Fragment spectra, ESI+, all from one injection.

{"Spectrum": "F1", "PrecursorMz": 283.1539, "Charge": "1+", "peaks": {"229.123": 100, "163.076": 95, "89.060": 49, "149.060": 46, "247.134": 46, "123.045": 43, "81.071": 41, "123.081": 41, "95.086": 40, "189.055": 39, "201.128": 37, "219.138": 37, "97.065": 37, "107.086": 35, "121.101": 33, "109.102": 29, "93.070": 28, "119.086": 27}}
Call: Ion formula C15H23O5+; adduct and structure open. Confidence 1.00. Observed at 11.5 min.
Peak formulas, by exact mass: 247.134 C15H19O3+; 229.123 C15H17O2+; 219.138 C14H19O2+; 201.128 C14H17O+; 163.076 C10H11O2+; 149.060 C9H9O2+; 123.081 C8H11O+; 123.045 C7H7O2+; 121.101 C9H13+; 119.086 C9H11+; 109.102 C8H13+; 107.086 C8H11+; 97.065 C6H9O+; 95.086 C7H11+; 93.070 C7H9+; 89.060 C4H9O2+; 81.071 C6H9+

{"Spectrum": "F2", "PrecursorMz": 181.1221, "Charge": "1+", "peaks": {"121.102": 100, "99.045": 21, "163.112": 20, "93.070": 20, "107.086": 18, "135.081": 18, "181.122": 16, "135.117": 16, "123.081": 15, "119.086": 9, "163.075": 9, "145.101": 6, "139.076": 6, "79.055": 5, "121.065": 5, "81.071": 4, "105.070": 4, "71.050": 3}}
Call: Ion formula C11H17O2+; adduct and structure open. Confidence 1.00. Observed at 11.5 min.
Peak formulas, by exact mass: 181.122 C11H17O2+ precursor; 163.112 C11H15O+; 145.101 C11H13+; 139.076 C8H11O2+; 135.117 C10H15+; 135.081 C9H11O+; 123.081 C8H11O+; 121.102 C9H13+; 121.065 C8H9O+; 119.086 C9H11+; 107.086 C8H11+; 99.045 C5H7O2+; 93.070 C7H9+; 81.071 C6H9+; 79.055 C6H7+

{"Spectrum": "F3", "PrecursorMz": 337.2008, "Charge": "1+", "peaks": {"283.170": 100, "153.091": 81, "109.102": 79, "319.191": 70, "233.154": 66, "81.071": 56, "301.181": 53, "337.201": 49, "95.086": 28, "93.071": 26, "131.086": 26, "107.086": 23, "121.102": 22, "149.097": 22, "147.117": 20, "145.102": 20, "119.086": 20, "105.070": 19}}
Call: Ion formula C19H29O5+; adduct and structure open. Confidence 0.98. Observed at 11.5 min.
Peak formulas, by exact mass: 337.201 C19H29O5+ precursor; 319.191 C19H27O4+; 301.181 C19H25O3+; 283.170 C19H23O2+; 233.154 C15H21O2+; 153.091 C9H13O2+; 149.097 C10H13O+; 147.117 C11H15+; 145.102 C11H13+; 131.086 C10H11+; 121.102 C9H13+; 119.086 C9H11+; 109.102 C8H13+; 107.086 C8H11+; 105.070 C8H9+; 95.086 C7H11+; 93.071 C7H9+; 81.071 C6H9+

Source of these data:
Organism or sample type: Mus musculus
MS platform: Q-Exactive
Study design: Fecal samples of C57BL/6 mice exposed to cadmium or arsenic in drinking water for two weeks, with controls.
Medium: drinking water
Strain: C57BL/6
Material: feces
Time: 2 weeks exposure
Method: nanoLC Q-Exactive positive DDA
Dataset: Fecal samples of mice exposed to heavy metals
